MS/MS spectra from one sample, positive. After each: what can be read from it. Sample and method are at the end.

{"id": 1, "pepmass": 592.3340, "precursor_charge": "1+", "ions": {"70.0644": [14, "C4H8N+"], "86.0955": [15, "C5H12N+"], "120.0824": 7, "136.0763": 11, "155.0799": 4, "157.0957": [19, "C7H13N2O2+"], "165.0563": 4, "167.0801": [5, "C8H11N2O2+"], "182.0791": 6, "185.0927": 14, "187.0731": 4, "189.0841": 4, "199.1792": [35, "C11H23N2O+"], "201.1226": 3, "227.1750": [24, "C12H23N2O2+"], "228.1766": 4, "229.1189": 5, "233.1264": 5, "245.1121": [6, "C10H17N2O5+"], "263.1018": [7, "C13H15N2O4+"], "272.1610": 3, "279.1331": [100, "C14H19N2O4+"], "280.1355": 22, "281.1406": 4, "314.2040": 7, "348.1583": 9, "366.1648": [30, "C17H24N3O6+"], "367.1664": 4}}
Result: Likely formula C29H45N5O8 ([M+H]+, ion C29H46N5O8+). Retention time: 3.3 min.
Ranked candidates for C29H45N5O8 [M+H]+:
  CCC(C)C(N)C(=O)NC(C(=O)NC(CO)C(=O)N1CCCC1C(=O)NC(Cc1ccc(O)cc1)C(=O)O)C(C)CC (in silico), p=0.05
  CC(C)CC(N)C(=O)NC(CC(C)C)C(=O)NC(CO)C(=O)N1CCCC1C(=O)NC(Cc1ccc(O)cc1)C(=O)O (in silico), p=0.04
  CCC(C)C(NC(=O)C(N)CC(C)C)C(=O)NC(CO)C(=O)N1CCCC1C(=O)NC(Cc1ccc(O)cc1)C(=O)O (in silico), p=0.03
  something else, p=0.88

{"id": 2, "pepmass": 642.3817, "precursor_charge": "1+", "ions": {"74.0601": [9, "C3H8NO+"], "86.0956": [16, "C5H12N+"], "101.0712": [14, "C4H9N2O+"], "169.1317": 12, "187.1066": [100, "C8H15N2O3+"], "196.1457": 11, "197.1278": [38, "C10H17N2O2+"], "214.1554": 54, "215.1433": [17, "C15H19O+"], "224.1378": [14, "C11H18N3O2+"], "225.1210": 29, "229.1187": [11, "C11H13N6+"], "242.1495": [83, "C11H20N3O3+"], "243.1512": 11, "281.1562": [15, "C8H21N6O5+"], "300.1878": [12, "C9H26N5O6+"], "307.1763": [25, "C15H23N4O3+"], "308.1614": [21, "C16H18N7+"], "325.1862": 91, "326.1769": [26, "C9H24N7O6+"], "343.1973": [97, "C15H27N4O5+"], "344.1976": 15, "410.2770": [14, "C22H38N2O5+•"], "414.2352": 9, "420.2595": 13, "438.2697": 35, "456.2820": 21, "624.3676": [11, "C29H50N7O8+ (H2O lost)"]}}
Result: Likely formula C29H51N7O9 ([M+H]+, ion C29H52N7O9+). Retention time: 3.4 min.

{"id": 3, "pepmass": 575.2827, "precursor_charge": "1+", "ions": {"70.0667": 7, "86.0948": 20, "102.0550": [6, "C4H8NO2+"], "110.0705": [7, "C5H8N3+"], "132.0807": [12, "C9H10N+"], "132.1010": [7, "C6H14NO2+"], "143.0445": [14, "C5H7N2O3+"], "157.1328": [11, "C8H17N2O+"], "159.0926": 9, "185.1290": 31, "187.0840": 21, "195.0738": 6, "201.1242": 6, "203.1372": 8, "213.0871": 6, "231.0973": 10, "241.0836": 13, "256.1068": [7, "C14H14N3O2+"], "259.0926": 42, "274.1179": [87, "C14H16N3O3+"], "275.1227": 18, "284.1039": 15, "285.1023": 7, "302.1122": [100, "C15H16N3O4+"], "303.1172": 18, "372.1750": [9, "C16H26N3O7+"], "415.1998": 12, "416.1967": [6, "C25H26N3O3+"]}}
Result: Likely formula C27H38N6O8 ([M+H]+, ion C27H39N6O8+). Retention time: 3.4 min.
Ranked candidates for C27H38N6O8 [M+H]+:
  CC(C)CC(NC(=O)C(Cc1c[nH]c2ccccc12)NC(=O)C(N)CC(=O)O)C(=O)NC(C)C(=O)NC(C)C(=O)O (in silico), p=0.10
  something else, p=0.90

{"id": 4, "pepmass": 678.3527, "precursor_charge": "1+", "ions": {"126.0213": [7, "C2H8NO3S+"], "199.1477": 3, "208.0627": [5, "C7H14NO4S+"], "209.1333": 3, "213.1625": 4, "227.1423": [7, "C16H19O+"], "227.1788": 3, "241.1905": 2, "319.2410": [10, "C24H31+"], "320.2461": 3, "335.2371": [4, "C24H31O+"], "337.2523": [35, "C24H33O+"], "338.2551": 8, "352.1586": 2, "460.2529": 3, "462.2675": [100, "C22H40NO9+"], "463.2713": 30, "464.2690": 10, "478.2620": [5, "C22H40NO10+"], "480.2781": 14, "481.2778": 5}}
Result: Likely formula C32H55NO12S ([M+H]+, ion C32H56NO12S+). Likely class: Steroids and steroid derivatives. Retention time: 4.3 min.
Ranked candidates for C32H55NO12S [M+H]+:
  CC(CCC(=O)NCCS(=O)(=O)O)C1CCC2C3C(O)CC4CC(OC5OC(CO)C(O)C(O)C5O)CCC4(C)C3CC(O)C12C, p=0.43
  something else, p=0.57

{"id": 5, "pepmass": 498.2868, "precursor_charge": "1+", "ions": {"121.1003": [10, "C9H13+"], "126.0210": [100, "C2H8NO3S+"], "133.1016": [13, "C10H13+"], "157.1023": 11, "159.1161": [10, "C12H15+"], "163.1124": 14, "173.1315": [12, "C13H17+"], "185.1306": 10, "197.1339": 10, "208.0634": [17, "C7H14NO4S+"], "209.1312": [25, "C16H17+"], "210.1343": 27, "227.1443": 18, "227.1779": [11, "C17H23+"], "228.1463": 11, "334.2215": [17, "C16H32NO6+"], "335.2362": [30, "C24H31O+"], "337.2515": [33, "C24H33O+"], "353.2469": [18, "C24H33O2+"], "355.2617": [27, "C24H35O2+"], "356.2657": 11, "460.2494": 10, "464.2872": 12, "477.2549": 10, "478.2589": 20, "480.2760": [12, "C26H42NO5S+ (H2O lost)"], "495.2873": 36, "496.2948": 16}}
Result: Ion formula C26H44NO6S+; adduct and structure open. Retention time: 4.4 min.

{"id": 6, "pepmass": 494.2571, "precursor_charge": "1+", "ions": {"126.0214": [39, "C2H8NO3S+"], "155.0848": [15, "C12H11+"], "157.1003": [7, "C12H13+"], "169.1010": [5, "C13H13+"], "173.0952": [11, "C12H13O+"], "183.1157": [9, "C14H15+"], "185.1316": [6, "C14H17+"], "195.1162": [6, "C15H15+"], "197.1326": [12, "C15H17+"], "199.1479": [9, "C15H19+"], "208.0636": [11, "C7H14NO4S+"], "209.1319": [100, "C16H17+"], "210.1359": 20, "211.1446": 5, "215.1419": 8, "223.1476": [6, "C17H19+"], "227.1427": [17, "C16H19O+"], "241.1584": [5, "C17H21O+"], "275.1793": 7, "293.1897": 9, "315.2113": [10, "C21H31S+"], "333.2208": [43, "C24H29O+"], "334.2251": 12, "351.2315": [30, "C24H31O2+"], "352.2353": 9, "458.2360": [7, "C26H36NO4S+ (2 H2O lost)"], "476.2455": [25, "C26H38NO5S+ (H2O lost)"], "477.2499": 7}}
Result: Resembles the [M+H-H2O]+ spectrum of taurohyocholic acid (CC(CCC(=O)NCCS(=O)(=O)O)C1CCC2C3C(O)C(O)C4CC(O)CCC4(C)C3CCC12C, m/z 498.2884); the precursor differs by -H4. 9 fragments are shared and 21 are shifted. That gives C26H40NO6S+. The formula is firmer than the structure. Retention time: 4.5 min.

{"id": 7, "pepmass": 404.3013, "precursor_charge": "1+", "ions": {"67.0523": 4, "79.0543": [3, "C6H7+"], "81.0700": [11, "C6H9+"], "82.0744": 3, "85.0272": [48, "C4H5O2+"], "86.0315": 4, "95.0846": [22, "C7H11+"], "103.0388": [4, "C4H7O3+"], "105.0702": [3, "C8H9+"], "107.0867": 4, "109.1001": [19, "C8H13+"], "123.0781": 3, "123.1158": [16, "C9H15+"], "137.0982": 4, "141.1278": [5, "C9H17O+"], "144.1009": [16, "C7H14NO2+"], "145.1000": [4, "C11H13+"], "163.1464": 4, "179.1782": [10, "C13H23+"], "189.1638": [16, "C14H21+"], "190.1700": 4, "197.1896": [54, "C13H25O+"], "198.1938": 9, "199.1647": 3, "207.1741": [17, "C14H23O+"], "225.1855": 13, "402.2817": 10, "404.2997": [100, "precursor"]}}
Result: [M+H]+ of CAR 14:0;O2, C21H41NO6 (rule-based lipid annotation). The places of the oxygens and of any double bond are not determined. Retention time: 4.6 min.

{"id": 8, "pepmass": 538.3198, "precursor_charge": "1+", "ions": {"126.0203": 53, "131.0839": 14, "133.0990": 18, "135.1188": 14, "145.1003": [12, "C11H13+"], "147.1161": [18, "C11H15+"], "155.0853": [13, "C12H11+"], "157.1005": [14, "C12H13+"], "159.1165": [29, "C12H15+"], "161.1317": [12, "C12H17+"], "162.1108": 26, "171.1146": 15, "173.1314": [15, "C13H17+"], "185.1309": [13, "C14H17+"], "197.1318": [19, "C15H17+"], "250.1099": [18, "C10H20NO4S+"], "253.1957": 20, "269.1898": [24, "C19H25O+"], "297.2188": [23, "C21H29O+"], "367.2996": 15, "377.2819": [56, "C27H37O+"], "378.2820": 13, "395.2946": 100, "396.2973": 37, "502.2976": [66, "C29H44NO4S+ (2 H2O lost)"], "503.3062": [12, "C29H45NO4S+•"], "520.3074": [67, "C29H46NO5S+ (H2O lost)"], "521.3109": 21}}
Result: Ion formula C29H48NO6S+; adduct and structure open. Retention time: 4.9 min.

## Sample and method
Organism or sample type: Acinonyx jubatus
MS platform: maXis
Preparation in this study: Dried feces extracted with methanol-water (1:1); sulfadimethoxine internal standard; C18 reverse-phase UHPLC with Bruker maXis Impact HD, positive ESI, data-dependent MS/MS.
Material: feces
Method: C18 positive ESI maXis
Health: healthy
Title: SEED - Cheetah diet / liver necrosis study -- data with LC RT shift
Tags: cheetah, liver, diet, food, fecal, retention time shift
